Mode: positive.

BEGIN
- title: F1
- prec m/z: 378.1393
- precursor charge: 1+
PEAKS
1. m/z:333.0626 | relInt:21
2. m/z:240.0754 | relInt:10
3. m/z:234.9895 | relInt:10
4. m/z:200.0633 | relInt:10
5. m/z:199.0600 | relInt:100 | label:C9H11O5+ (C6H13NO5 lost)
6. m/z:181.0495 | relInt:9 | label:C9H9O4+ (C6H15NO6 lost)
7. m/z:180.0868 | relInt:5 | label:C6H14NO5+ (C9H10O5 lost)
8. m/z:156.0736 | relInt:7
9. m/z:155.0702 | relInt:66 | label:C8H11O3+
10. m/z:145.0494 | relInt:4 | label:C6H9O4+
11. m/z:140.0467 | relInt:47 | label:C7H8O3+•
12. m/z:123.0440 | relInt:14 | label:C7H7O2+
13. m/z:95.0491 | relInt:6 | label:C6H7O+
14. m/z:85.0285 | relInt:13 | label:C4H5O2+
END
Glucosyringic acid, COc1cc(C(=O)O)cc(OC)c1OC1OC(CO)C(O)C(O)C1O or a close isomer (C15H20O10, [M+NH4]+). Class: Tannins. Estimated probability 0.92. Elutes at 57 s.
Candidates for C15H20O10 [M+NH4]+, with the chance of each: Glucosyringic acid, COc1cc(C(=O)O)cc(OC)c1OC1OC(CO)C(O)C(O)C1O, p=0.39; Benzoic acid + 1O, 2MeO, O-Hex, COc1cc(C(=O)OC2OC(CO)C(O)C(O)C2O)cc(OC)c1O, p=0.12; something else, p=0.49

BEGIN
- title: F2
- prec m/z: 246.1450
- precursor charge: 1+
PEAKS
1. m/z:229.1181 | relInt:42 | label:C10H17N2O4+ (NH3 lost)
2. m/z:212.0917 | relInt:97
3. m/z:201.1232 | relInt:36 | label:C9H17N2O3+ (CH3NO lost)
4. m/z:200.1400 | relInt:23 | label:C9H18N3O2+ (CH2O2 lost)
5. m/z:187.1076 | relInt:66 | label:C8H15N2O3+ (C2H5NO lost)
6. m/z:166.0862 | relInt:100 | label:C9H12NO2+ (CH8N2O2 lost)
7. m/z:141.1021 | relInt:73 | label:C7H13N2O+ (C3H7NO3 lost)
8. m/z:132.1018 | relInt:47 | label:C6H14NO2+ (C4H6N2O2 lost)
9. m/z:116.0706 | relInt:20 | label:C5H10NO2+ (C5H10N2O2 lost)
10. m/z:110.0236 | relInt:24 | label:C5H4NO2+ (C5H16N2O2 lost)
11. m/z:88.0393 | relInt:20 | label:C3H6NO2+ (C7H14N2O2 lost)
12. m/z:87.0553 | relInt:54 | label:C3H7N2O+ (C7H13NO3 lost)
13. m/z:86.0965 | relInt:80 | label:C5H12N+ (C5H8N2O4 lost)
14. m/z:69.0702 | relInt:24 | label:C5H9+ (C5H11N3O4 lost)
END
Ion C10H20N3O4+, likely [M+H]+ of C10H19N3O4; structure open. Class: Carboxylic acids and derivatives. Estimated probability 0.97. Elutes at 34 s.
Candidates for C10H19N3O4 [M+H]+, with the chance of each: Asparaginyl-Isoleucine, CCC(C)C(NC(=O)C(N)CC(N)=O)C(=O)O, p=0.18; Asn-Leu, CC(C)CC(NC(=O)C(N)CC(N)=O)C(=O)O, p=0.04; something else, p=0.78

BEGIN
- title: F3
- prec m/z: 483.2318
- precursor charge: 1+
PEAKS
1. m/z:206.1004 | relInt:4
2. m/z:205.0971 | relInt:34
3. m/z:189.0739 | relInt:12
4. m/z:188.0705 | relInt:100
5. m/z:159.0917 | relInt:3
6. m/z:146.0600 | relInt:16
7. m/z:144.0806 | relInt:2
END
Unassigned. Elutes at 56 s.

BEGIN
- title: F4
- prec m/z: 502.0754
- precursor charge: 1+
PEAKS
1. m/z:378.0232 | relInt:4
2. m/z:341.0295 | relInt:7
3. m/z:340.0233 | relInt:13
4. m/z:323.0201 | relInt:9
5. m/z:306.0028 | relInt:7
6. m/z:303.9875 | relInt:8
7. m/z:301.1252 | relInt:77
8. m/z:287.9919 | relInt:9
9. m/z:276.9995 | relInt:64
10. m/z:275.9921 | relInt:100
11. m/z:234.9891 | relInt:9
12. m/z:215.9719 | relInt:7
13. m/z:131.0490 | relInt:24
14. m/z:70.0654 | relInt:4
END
No confident match or formula. Elutes at 46 s.

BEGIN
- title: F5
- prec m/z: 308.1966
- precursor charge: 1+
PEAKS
1. m/z:308.1960 | relInt:100 | label:precursor
2. m/z:266.1865 | relInt:7 | label:C14H24N3O2+ (C2H2O lost)
3. m/z:264.2072 | relInt:11 | label:C15H26N3O+ (CO2 lost)
4. m/z:236.1280 | relInt:8 | label:C13H18NO3+ (C3H8N2 lost)
5. m/z:221.1644 | relInt:4 | label:C13H21N2O+ (C3H5NO2 lost)
6. m/z:147.0438 | relInt:4 | label:C9H7O2+ (C7H19N3O lost)
7. m/z:137.1072 | relInt:13 | label:C8H13N2+ (C8H13NO3 lost)
8. m/z:129.1021 | relInt:5 | label:C6H13N2O+ (C10H13NO2 lost)
9. m/z:102.0913 | relInt:4 | label:C5H12NO+
10. m/z:86.0966 | relInt:9 | label:C5H12N+
11. m/z:85.0285 | relInt:9 | label:C4H5O2+
12. m/z:84.0811 | relInt:6 | label:C5H10N+
13. m/z:72.0812 | relInt:6 | label:C4H10N+
14. m/z:70.0654 | relInt:4 | label:C4H8N+
END
The ion is C16H26N3O3+. Estimated probability 0.99. Elutes at 46 s.

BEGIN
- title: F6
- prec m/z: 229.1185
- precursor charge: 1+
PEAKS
1. m/z:229.1208 | relInt:3 | label:precursor
2. m/z:213.0951 | relInt:13
3. m/z:212.0917 | relInt:100 | label:C10H14NO4+ (NH3 lost)
4. m/z:185.1001 | relInt:4
5. m/z:184.0967 | relInt:36 | label:C9H14NO3+ (CH3NO lost)
6. m/z:133.0317 | relInt:8
7. m/z:123.0551 | relInt:2
8. m/z:116.0705 | relInt:13 | label:C5H10NO2+ (C5H7NO2 lost)
9. m/z:114.0549 | relInt:10 | label:C5H8NO2+ (C5H9NO2 lost)
10. m/z:107.0492 | relInt:2
11. m/z:86.0965 | relInt:6 | label:C5H12N+ (C5H5NO4 lost)
12. m/z:86.0601 | relInt:5 | label:C4H8NO+ (C6H9NO3 lost)
13. m/z:72.0810 | relInt:3
14. m/z:70.0654 | relInt:20 | label:C4H8N+ (C6H9NO4 lost)
END
The ion is C10H17N2O4+. Estimated probability 1.00. Elutes at 36 s.

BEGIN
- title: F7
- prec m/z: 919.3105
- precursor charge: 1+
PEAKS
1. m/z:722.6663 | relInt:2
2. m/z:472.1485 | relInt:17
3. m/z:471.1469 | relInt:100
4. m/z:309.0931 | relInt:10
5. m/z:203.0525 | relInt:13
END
Unassigned. Elutes at 45 s.

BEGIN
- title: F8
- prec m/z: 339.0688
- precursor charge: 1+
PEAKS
1. m/z:339.0688 | relInt:19 | label:precursor
2. m/z:322.0611 | relInt:17
3. m/z:321.0578 | relInt:100 | label:C13H14NaO8+ (H2O lost)
4. m/z:185.0418 | relInt:6 | label:C6H10NaO5+ (C7H6O4 lost)
5. m/z:177.0161 | relInt:3
6. m/z:159.0054 | relInt:14 | label:C7H4NaO3+ (C6H12O6 lost)
7. m/z:85.0271 | relInt:2
END
Ion C13H16NaO9+, likely [M+Na]+ of C13H16O9; structure open. Estimated probability 0.98. Elutes at 43 s.

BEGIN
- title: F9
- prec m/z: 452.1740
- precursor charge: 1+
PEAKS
1. m/z:447.3443 | relInt:6
2. m/z:163.0600 | relInt:16 | label:C6H11O5+
3. m/z:146.0526 | relInt:7
4. m/z:145.0495 | relInt:84 | label:C6H9O4+
5. m/z:127.0389 | relInt:44 | label:C6H7O3+
6. m/z:109.0284 | relInt:7 | label:C6H5O2+
7. m/z:108.0526 | relInt:9
8. m/z:107.0491 | relInt:24 | label:C7H7O+
9. m/z:97.0284 | relInt:28 | label:C5H5O2+
10. m/z:91.0391 | relInt:10 | label:C3H7O3+
11. m/z:86.0319 | relInt:5
12. m/z:85.0285 | relInt:100 | label:C4H5O2+
13. m/z:69.0338 | relInt:7 | label:C4H5O+
14. m/z:61.0289 | relInt:6 | label:C2H5O2+
END
Ion C18H30NO12+, likely [M+NH4]+ of C18H26O12; structure open. Estimated probability 0.98. Elutes at 45 s.
Candidates for C18H26O12 [M+NH4]+, with the chance of each: OCC1OC(OCC2OC(Oc3ccc(O)cc3)C(O)C(O)C2O)C(O)C(O)C1O, p=0.07; OCC1OC(OC2C(Oc3ccc(O)cc3)OC(CO)C(O)C2O)C(O)C(O)C1O, p=0.05; something else, p=0.88

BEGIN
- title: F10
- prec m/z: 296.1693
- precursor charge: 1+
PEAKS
1. m/z:279.1436 | relInt:8 | label:C12H23O7+ (NH3 lost)
2. m/z:163.0602 | relInt:14 | label:C6H11O5+ (C6H15NO2 lost)
3. m/z:146.0526 | relInt:4
4. m/z:145.0495 | relInt:61 | label:C6H9O4+ (C6H17NO3 lost)
5. m/z:127.0389 | relInt:38 | label:C6H7O3+ (C6H19NO4 lost)
6. m/z:109.0283 | relInt:8 | label:C6H5O2+ (C6H21NO5 lost)
7. m/z:99.0804 | relInt:27 | label:C6H11O+ (C6H15NO6 lost)
8. m/z:97.0284 | relInt:27 | label:C5H5O2+ (C7H21NO5 lost)
9. m/z:91.0389 | relInt:7 | label:C3H7O3+
10. m/z:86.0319 | relInt:4
11. m/z:85.0285 | relInt:100 | label:C4H5O2+
12. m/z:81.0700 | relInt:44 | label:C6H9+
13. m/z:69.0338 | relInt:7 | label:C4H5O+
14. m/z:61.0289 | relInt:6 | label:C2H5O2+
END
Ion C12H26NO7+, likely [M+NH4]+ of C12H22O7; structure open. Class: Organooxygen compounds. Estimated probability 0.95. Elutes at 45 s.
Candidates for C12H22O7 [M+NH4]+, with the chance of each: OCC1OC(OC2CCCCC2O)C(O)C(O)C1O (in silico), p=0.14; OCC1OC(OC2CCC(O)CC2)C(O)C(O)C1O, p=0.10; something else, p=0.76

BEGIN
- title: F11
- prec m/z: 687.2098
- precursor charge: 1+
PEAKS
1. m/z:356.1034 | relInt:17
2. m/z:355.1000 | relInt:100 | label:C14H20NaO9+
3. m/z:324.0813 | relInt:2
4. m/z:193.0469 | relInt:7 | label:C8H10NaO4+
5. m/z:192.0392 | relInt:10 | label:C8H9NaO4+•
6. m/z:185.0418 | relInt:3
END
The ion is C28H40NaO18+. Class: Organooxygen compounds. Estimated probability 0.94. Elutes at 35 s.

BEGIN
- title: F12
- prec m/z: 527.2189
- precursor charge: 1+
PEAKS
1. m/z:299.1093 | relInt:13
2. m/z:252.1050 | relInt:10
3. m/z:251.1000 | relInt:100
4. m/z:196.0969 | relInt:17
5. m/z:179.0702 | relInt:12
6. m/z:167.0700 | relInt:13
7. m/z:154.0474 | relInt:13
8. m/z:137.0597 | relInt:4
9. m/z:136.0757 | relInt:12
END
No confident match or formula. Elutes at 38 s.

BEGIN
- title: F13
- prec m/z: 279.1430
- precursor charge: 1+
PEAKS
1. m/z:145.0494 | relInt:26 | label:C6H9O4+ (C6H14O3 lost)
2. m/z:127.0389 | relInt:25 | label:C6H7O3+ (C6H16O4 lost)
3. m/z:109.0284 | relInt:10 | label:C6H5O2+ (C6H18O5 lost)
4. m/z:100.0836 | relInt:7
5. m/z:99.0804 | relInt:100 | label:C6H11O+ (C6H12O6 lost)
6. m/z:99.0440 | relInt:4 | label:C5H7O2+ (C7H16O5 lost)
7. m/z:97.0284 | relInt:21 | label:C5H5O2+ (C7H18O5 lost)
8. m/z:91.0389 | relInt:5 | label:C3H7O3+ (C9H16O4 lost)
9. m/z:86.0317 | relInt:4
10. m/z:85.0285 | relInt:93 | label:C4H5O2+ (C8H18O5 lost)
11. m/z:82.0733 | relInt:7
12. m/z:81.0700 | relInt:98 | label:C6H9+ (C6H14O7 lost)
13. m/z:69.0338 | relInt:9 | label:C4H5O+
14. m/z:61.0288 | relInt:5 | label:C2H5O2+
END
Ion C12H23O7+, likely [M+H]+ of C12H22O7; structure open. Class: Organooxygen compounds. Estimated probability 0.95. Elutes at 50 s.
Candidates for C12H22O7 [M+H]+, with the chance of each: OCC1OC(OC2CCC(O)CC2)C(O)C(O)C1O, p=0.14; OCC1OC(OC2CCCCC2O)C(O)C(O)C1O (in silico), p=0.09; something else, p=0.77

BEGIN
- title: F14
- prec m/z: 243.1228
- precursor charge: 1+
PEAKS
1. m/z:243.1225 | relInt:5 | label:precursor
2. m/z:145.0493 | relInt:5 | label:C6H9O4+ (C6H10O lost)
3. m/z:127.0389 | relInt:13 | label:C6H7O3+ (C6H12O2 lost)
4. m/z:107.0492 | relInt:8 | label:C7H7O+ (C5H12O4 lost)
5. m/z:100.0837 | relInt:6
6. m/z:99.0804 | relInt:70 | label:C6H11O+ (C6H8O4 lost)
7. m/z:99.0440 | relInt:8 | label:C5H7O2+ (C7H12O3 lost)
8. m/z:97.0284 | relInt:76 | label:C5H5O2+ (C7H14O3 lost)
9. m/z:85.0285 | relInt:12 | label:C4H5O2+ (C8H14O3 lost)
10. m/z:82.0733 | relInt:6
11. m/z:81.0700 | relInt:100 | label:C6H9+ (C6H10O5 lost)
12. m/z:81.0336 | relInt:6 | label:C5H5O+ (C7H14O4 lost)
13. m/z:69.0702 | relInt:5 | label:C5H9+ (C7H10O5 lost)
14. m/z:69.0338 | relInt:11 | label:C4H5O+ (C8H14O4 lost)
END
The ion is C12H19O5+. Estimated probability 0.90. Elutes at 52 s.
Candidates, with the chance of each: 2-(4-formyl-1,5-dioxaspiro[5.5]undecan-2-yl)acetic acid, O=CC1CC(CC(=O)O)OC2(CCCCC2)O1 as [M+H]+, p=0.14; OC1C(C2CO2)OC2OC3(CCCCC3)OC21 as [M+H]+, p=0.11; OCC(O)C1OC2OC3(CCCCC3)OC2C1O as [M+H-H2O]+, p=0.04; 2-hex-5-ynoxy-6-(hydroxymethyl)oxane-3,4,5-triol, C#CCCCCOC1OC(CO)C(O)C(O)C1O as [M+H-H2O]+, p=0.04; something else, p=0.67

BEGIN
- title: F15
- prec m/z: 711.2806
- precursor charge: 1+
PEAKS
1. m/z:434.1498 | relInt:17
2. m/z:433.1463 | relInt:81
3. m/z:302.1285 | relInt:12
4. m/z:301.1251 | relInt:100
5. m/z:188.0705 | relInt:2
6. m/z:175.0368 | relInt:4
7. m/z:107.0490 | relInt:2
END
Not annotated. Elutes at 55 s.

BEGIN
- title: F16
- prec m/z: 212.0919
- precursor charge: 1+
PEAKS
1. m/z:212.0917 | relInt:59 | label:precursor
2. m/z:185.1003 | relInt:10
3. m/z:184.0968 | relInt:100 | label:C9H14NO3+ (CO lost)
4. m/z:167.0701 | relInt:12 | label:C9H11O3+ (CH3NO lost)
5. m/z:151.0395 | relInt:7 | label:C8H7O3+ (C2H7NO lost)
6. m/z:149.0599 | relInt:13 | label:C9H9O2+ (CH5NO2 lost)
7. m/z:105.0336 | relInt:9 | label:C7H5O+ (C3H9NO3 lost)
8. m/z:97.0284 | relInt:7 | label:C5H5O2+ (C5H9NO2 lost)
9. m/z:91.0542 | relInt:21 | label:C7H7+ (C3H7NO4 lost)
10. m/z:89.0599 | relInt:8 | label:C4H9O2+ (C6H5NO2 lost)
11. m/z:88.0757 | relInt:11 | label:C4H10NO+ (C6H4O3 lost)
12. m/z:86.0965 | relInt:9
13. m/z:72.0811 | relInt:11 | label:C4H10N+ (C6H4O4 lost)
14. m/z:70.0654 | relInt:23 | label:C4H8N+ (C6H6O4 lost)
END
The ion is C10H14NO4+. Estimated probability 1.00. Elutes at 38 s.

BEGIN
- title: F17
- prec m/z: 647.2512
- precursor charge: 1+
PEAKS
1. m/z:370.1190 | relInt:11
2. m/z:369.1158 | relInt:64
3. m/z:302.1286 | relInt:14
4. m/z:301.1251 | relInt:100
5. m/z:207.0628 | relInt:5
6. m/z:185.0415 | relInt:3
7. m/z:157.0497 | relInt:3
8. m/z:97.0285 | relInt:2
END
Unknown. Elutes at 44 s.

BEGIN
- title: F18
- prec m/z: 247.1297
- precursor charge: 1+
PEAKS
1. m/z:247.1302 | relInt:12 | label:precursor
2. m/z:229.1180 | relInt:18 | label:C10H17N2O4+ (H2O lost)
3. m/z:212.0917 | relInt:40 | label:C10H14NO4+ (H2O + NH3 lost)
4. m/z:201.1231 | relInt:64 | label:C9H17N2O3+ (CH2O2 lost)
5. m/z:187.1076 | relInt:31 | label:C8H15N2O3+ (C2H4O2 lost)
6. m/z:183.1127 | relInt:15 | label:C9H15N2O2+ (CH2O2 + H2O lost)
7. m/z:166.0863 | relInt:45 | label:C9H12NO2+ (CH7NO3 lost)
8. m/z:141.1021 | relInt:44 | label:C7H13N2O+ (C3H6O4 lost)
9. m/z:132.1018 | relInt:82 | label:C6H14NO2+ (C4H5NO3 lost)
10. m/z:116.0705 | relInt:18 | label:C5H10NO2+ (C5H9NO3 lost)
11. m/z:110.0237 | relInt:13 | label:C5H4NO2+ (C5H15NO3 lost)
12. m/z:104.0528 | relInt:12
13. m/z:88.0393 | relInt:52 | label:C3H6NO2+ (C7H13NO3 lost)
14. m/z:86.0965 | relInt:100 | label:C5H12N+ (C5H7NO5 lost)
END
C10H18N2O5, seen as [M+H]+. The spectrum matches aspartylleucine, CC(C)CC(NC(=O)C(N)CC(=O)O)C(=O)O (MSI level 2). Regioisomers cannot be ruled out by MS2. Belongs to Organic acids and derivatives / Carboxylic acids and derivatives. Elutes at 38 s.

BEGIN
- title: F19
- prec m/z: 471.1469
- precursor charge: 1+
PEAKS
1. m/z:471.1470 | relInt:100 | label:precursor
2. m/z:347.0945 | relInt:4 | label:C12H20NaO10+ (C7H8O2 lost)
3. m/z:310.0965 | relInt:3
4. m/z:309.0935 | relInt:19 | label:C13H18NaO7+ (C6H10O5 lost)
5. m/z:291.0826 | relInt:1 | label:C13H16NaO6+ (C6H12O6 lost)
6. m/z:204.0558 | relInt:2
7. m/z:203.0523 | relInt:28 | label:C6H12NaO6+
8. m/z:185.0420 | relInt:1
9. m/z:147.0436 | relInt:1 | label:C9H7O2+
10. m/z:140.0680 | relInt:15
11. m/z:129.0310 | relInt:1 | label:C7H6NaO+
12. m/z:74.0967 | relInt:1
END
Ion C19H28NaO12+, likely [M+Na]+ of C19H28O12; structure open. Class: Organooxygen compounds. Estimated probability 0.99. Elutes at 40 s.

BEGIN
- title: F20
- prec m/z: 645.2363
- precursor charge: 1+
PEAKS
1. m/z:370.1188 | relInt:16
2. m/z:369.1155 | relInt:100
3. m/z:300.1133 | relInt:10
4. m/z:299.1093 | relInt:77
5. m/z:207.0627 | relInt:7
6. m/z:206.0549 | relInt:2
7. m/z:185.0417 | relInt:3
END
Unassigned. Elutes at 40 s.

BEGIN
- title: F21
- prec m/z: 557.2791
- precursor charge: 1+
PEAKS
1. m/z:447.3466 | relInt:4
2. m/z:279.1432 | relInt:14 | label:C12H23O7+
3. m/z:163.0601 | relInt:9 | label:C6H11O5+
4. m/z:145.0495 | relInt:41 | label:C6H9O4+
5. m/z:127.0389 | relInt:23 | label:C6H7O3+
6. m/z:109.0284 | relInt:5 | label:C6H5O2+
7. m/z:100.0836 | relInt:6
8. m/z:99.0804 | relInt:100 | label:C6H11O+
9. m/z:97.0284 | relInt:14 | label:C5H5O2+
10. m/z:91.0390 | relInt:3
11. m/z:85.0285 | relInt:59 | label:C4H5O2+
12. m/z:82.0733 | relInt:3
13. m/z:81.0700 | relInt:60 | label:C6H9+
14. m/z:69.0338 | relInt:4
END
The ion is C24H45O14+. Estimated probability 1.00. Elutes at 49 s.

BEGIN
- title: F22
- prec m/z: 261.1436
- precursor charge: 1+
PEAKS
1. m/z:244.1365 | relInt:11
2. m/z:243.1336 | relInt:71 | label:C11H19N2O4+ (H2O lost)
3. m/z:242.1497 | relInt:19
4. m/z:225.1234 | relInt:8 | label:C11H17N2O3+ (2 H2O lost)
5. m/z:198.1316 | relInt:13
6. m/z:197.1283 | relInt:100 | label:C10H17N2O2+ (CH2O2 + H2O lost)
7. m/z:143.1178 | relInt:9 | label:C7H15N2O+ (C4H6O4 lost)
8. m/z:141.0658 | relInt:8 | label:C6H9N2O2+ (C5H12O3 lost)
9. m/z:133.1053 | relInt:7
10. m/z:132.1018 | relInt:94 | label:C6H14NO2+ (C5H7NO3 lost)
11. m/z:129.0658 | relInt:12 | label:C5H9N2O2+ (C6H12O3 lost)
12. m/z:102.0549 | relInt:17 | label:C4H8NO2+ (C7H13NO3 lost)
13. m/z:86.0965 | relInt:97 | label:C5H12N+ (C6H9NO5 lost)
14. m/z:84.0445 | relInt:68 | label:C4H6NO+ (C7H15NO4 lost)
END
Ion C11H21N2O5+, likely [M+H]+ of C11H20N2O5; structure open. Class: Carboxylic acids and derivatives. Estimated probability 0.98. Elutes at 39 s.
Candidates for C11H20N2O5 [M+H]+, with the chance of each: glutamylisoleucine, CCC(C)C(NC(=O)C(N)CCC(=O)O)C(=O)O, p=0.43; Glu-Leu, CC(C)CC(NC(=O)C(N)CCC(=O)O)C(=O)O, p=0.03; gamma-Glu-Ile, CCC(C)C(NC(=O)CCC(N)C(=O)O)C(=O)O, p=0.03; something else, p=0.51

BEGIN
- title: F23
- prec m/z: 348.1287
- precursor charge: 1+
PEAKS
1. m/z:170.0528 | relInt:5
2. m/z:169.0495 | relInt:54 | label:C8H9O4+ (C6H13NO5 lost)
3. m/z:152.0424 | relInt:9
4. m/z:151.0390 | relInt:100 | label:C8H7O3+ (C6H15NO6 lost)
5. m/z:145.0494 | relInt:2
6. m/z:133.0647 | relInt:2
7. m/z:127.0389 | relInt:3
8. m/z:125.0596 | relInt:3
9. m/z:97.0285 | relInt:2
10. m/z:86.0965 | relInt:3
11. m/z:85.0285 | relInt:10 | label:C4H5O2+
END
Ion C14H22NO9+, likely [M+NH4]+ of C14H18O9; structure open. Class: Organooxygen compounds. Estimated probability 0.95. Elutes at 40 s.
Candidates for C14H18O9 [M+NH4]+, with the chance of each: O=C(O)Cc1ccc(O)cc1OC1OC(CO)C(O)C(O)C1O, p=0.21; Phenylacetic acid + 2O, O-Hex, O=C(O)Cc1cc(O)ccc1OC1OC(CO)C(O)C(O)C1O, p=0.04; something else, p=0.75

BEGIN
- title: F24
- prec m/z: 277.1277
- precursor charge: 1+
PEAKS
1. m/z:145.0495 | relInt:19 | label:C6H9O4+ (C6H12O3 lost)
2. m/z:127.0389 | relInt:25 | label:C6H7O3+ (C6H14O4 lost)
3. m/z:109.0282 | relInt:8 | label:C6H5O2+ (C6H16O5 lost)
4. m/z:99.0440 | relInt:4 | label:C5H7O2+ (C7H14O5 lost)
5. m/z:98.0680 | relInt:7
6. m/z:97.0648 | relInt:100 | label:C6H9O+ (C6H12O6 lost)
7. m/z:97.0284 | relInt:16 | label:C5H5O2+ (C7H16O5 lost)
8. m/z:86.0964 | relInt:8
9. m/z:86.0318 | relInt:5
10. m/z:85.0285 | relInt:80 | label:C4H5O2+ (C8H16O5 lost)
11. m/z:81.0337 | relInt:4
12. m/z:79.0544 | relInt:37 | label:C6H7+ (C6H14O7 lost)
13. m/z:69.0338 | relInt:10 | label:C4H5O+
14. m/z:61.0288 | relInt:5 | label:C2H5O2+
END
The ion is C12H21O7+. Class: Organooxygen compounds. Estimated probability 1.00. Elutes at 37 s.

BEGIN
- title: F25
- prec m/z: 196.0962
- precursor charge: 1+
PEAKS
1. m/z:196.0968 | relInt:16 | label:precursor
2. m/z:179.0702 | relInt:30 | label:C10H11O3+ (NH3 lost)
3. m/z:177.0547 | relInt:15
4. m/z:151.0391 | relInt:15
5. m/z:147.0442 | relInt:13 | label:C9H7O2+ (CH7NO lost)
6. m/z:138.0657 | relInt:8
7. m/z:137.0782 | relInt:8
8. m/z:137.0597 | relInt:48 | label:C8H9O2+ (C2H5NO lost)
9. m/z:136.0757 | relInt:100 | label:C8H10NO+ (C2H4O2 lost)
10. m/z:123.0440 | relInt:10
11. m/z:119.0491 | relInt:18 | label:C8H7O+ (C2H7NO2 lost)
12. m/z:113.9637 | relInt:6
13. m/z:93.0699 | relInt:5
14. m/z:89.0598 | relInt:13
END
Level 3: C10H13NO3 | [M+H]+ | Tyrosine methyl ester or isomer | c1cc(O)ccc1CC(N)C(=O)OC. Elutes at 39 s.

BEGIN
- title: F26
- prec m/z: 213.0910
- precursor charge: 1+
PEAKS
1. m/z:213.0910 | relInt:66 | label:precursor
2. m/z:195.0803 | relInt:12 | label:C14H11O+ (H2O lost)
3. m/z:185.0960 | relInt:11 | label:C13H13O+ (CO lost)
4. m/z:167.0853 | relInt:9 | label:C13H11+ (CH2O2 lost)
5. m/z:157.1011 | relInt:5 | label:C12H13+ (C2O2 lost)
6. m/z:157.0649 | relInt:4 | label:C11H9O+ (C3H4O lost)
7. m/z:151.0389 | relInt:5
8. m/z:137.0596 | relInt:22 | label:C8H9O2+ (C6H4 lost)
9. m/z:125.0596 | relInt:5 | label:C7H9O2+ (C7H4 lost)
10. m/z:120.0524 | relInt:10
11. m/z:119.0491 | relInt:100 | label:C8H7O+ (C6H6O lost)
12. m/z:107.0491 | relInt:13 | label:C7H7O+ (C7H6O lost)
13. m/z:95.0491 | relInt:5 | label:C6H7O+ (C8H6O lost)
14. m/z:91.0542 | relInt:20 | label:C7H7+ (C7H6O2 lost)
END
The ion is C14H13O2+. Estimated probability 1.00. Elutes at 52 s.

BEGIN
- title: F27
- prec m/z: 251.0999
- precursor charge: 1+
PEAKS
1. m/z:251.1000 | relInt:100 | label:precursor
2. m/z:234.0754 | relInt:2
3. m/z:155.0511 | relInt:2
4. m/z:154.0474 | relInt:34 | label:C5H9NNaO3+ (C5H7NO lost)
5. m/z:138.0523 | relInt:2 | label:C5H9NNaO2+ (C5H7NO2 lost)
6. m/z:137.0457 | relInt:4
7. m/z:136.0618 | relInt:4
8. m/z:130.0861 | relInt:1 | label:C6H12NO2+ (C4H4NNaO2 lost)
9. m/z:129.1023 | relInt:2 | label:C6H13N2O+ (C4H3NaO3 lost)
10. m/z:104.1070 | relInt:8 | label:C5H14NO+ (C5H2NNaO3 lost)
11. m/z:86.0965 | relInt:8 | label:C5H12N+ (C5H4NNaO4 lost)
12. m/z:84.0810 | relInt:3 | label:C5H10N+ (C5H6NNaO4 lost)
13. m/z:72.0811 | relInt:8 | label:C4H10N+ (C6H6NNaO4 lost)
14. m/z:70.0654 | relInt:2 | label:C4H8N+ (C6H8NNaO4 lost)
END
Ion C10H16N2NaO4+, likely [M+Na]+ of C10H16N2O4; structure open. Class: Carboxylic acids and derivatives. Estimated probability 0.92. Elutes at 35 s.

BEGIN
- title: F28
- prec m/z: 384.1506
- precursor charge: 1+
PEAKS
1. m/z:252.0724 | relInt:15 | label:C8H14NO8+ (C6H12O3 lost)
2. m/z:218.0737 | relInt:2
3. m/z:217.0707 | relInt:26 | label:C9H13O6+ (C5H13NO5 lost)
4. m/z:158.0530 | relInt:7
5. m/z:157.0496 | relInt:100 | label:C7H9O4+
6. m/z:151.0390 | relInt:3
7. m/z:127.0389 | relInt:13 | label:C6H7O3+
8. m/z:115.0389 | relInt:28 | label:C5H7O3+
9. m/z:98.0317 | relInt:3
10. m/z:97.0284 | relInt:52 | label:C5H5O2+
11. m/z:85.0285 | relInt:31 | label:C4H5O2+
12. m/z:73.0287 | relInt:3
13. m/z:70.0653 | relInt:3
14. m/z:69.0338 | relInt:4 | label:C4H5O+
END
Ion C14H26NO11+, likely [M+NH4]+ of C14H22O11; structure open. Class: Organooxygen compounds. Estimated probability 0.98. Elutes at 41 s.

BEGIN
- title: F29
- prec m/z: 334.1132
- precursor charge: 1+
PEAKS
1. m/z:156.0372 | relInt:8
2. m/z:155.0338 | relInt:100 | label:C7H7O4+ (C6H13NO5 lost)
3. m/z:145.0495 | relInt:4 | label:C6H9O4+ (C7H11NO5 lost)
4. m/z:138.0266 | relInt:3
5. m/z:137.0593 | relInt:3
6. m/z:137.0233 | relInt:39 | label:C7H5O3+ (C6H15NO6 lost)
7. m/z:127.0389 | relInt:3
8. m/z:97.0284 | relInt:3
9. m/z:85.0285 | relInt:11 | label:C4H5O2+
END
Ion C13H20NO9+, likely [M+NH4]+ of C13H16O9; structure open. Estimated probability 0.99. Elutes at 44 s.
Candidates for C13H16O9 [M+NH4]+, with the chance of each: 2,3-dihydroxybenzoic acid 3-O-glucoside, O=C(O)c1cccc(OC2OC(CO)C(O)C(O)C2O)c1O, p=0.04; 2,5-dihydroxybenzoic acid 2-O-glucoside, O=C(O)c1cc(O)ccc1OC1OC(CO)C(O)C(O)C1O, p=0.03; gentisic acid 5-O-beta-glucoside, O=C(O)c1cc(OC2OC(CO)C(O)C(O)C2O)ccc1O, p=0.03; something else, p=0.90

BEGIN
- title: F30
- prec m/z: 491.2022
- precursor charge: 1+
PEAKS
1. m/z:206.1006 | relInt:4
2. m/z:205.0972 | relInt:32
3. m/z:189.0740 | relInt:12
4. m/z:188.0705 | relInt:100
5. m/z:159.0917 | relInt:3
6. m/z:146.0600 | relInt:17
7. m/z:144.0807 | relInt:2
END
Unassigned. Elutes at 55 s.

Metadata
Organism or sample type: Mus musculus
Instrument: Q Exactive
Method: C18 UHPLC, Q Exactive, positive mode
Strain: C57BL/6N
Material: feces
Data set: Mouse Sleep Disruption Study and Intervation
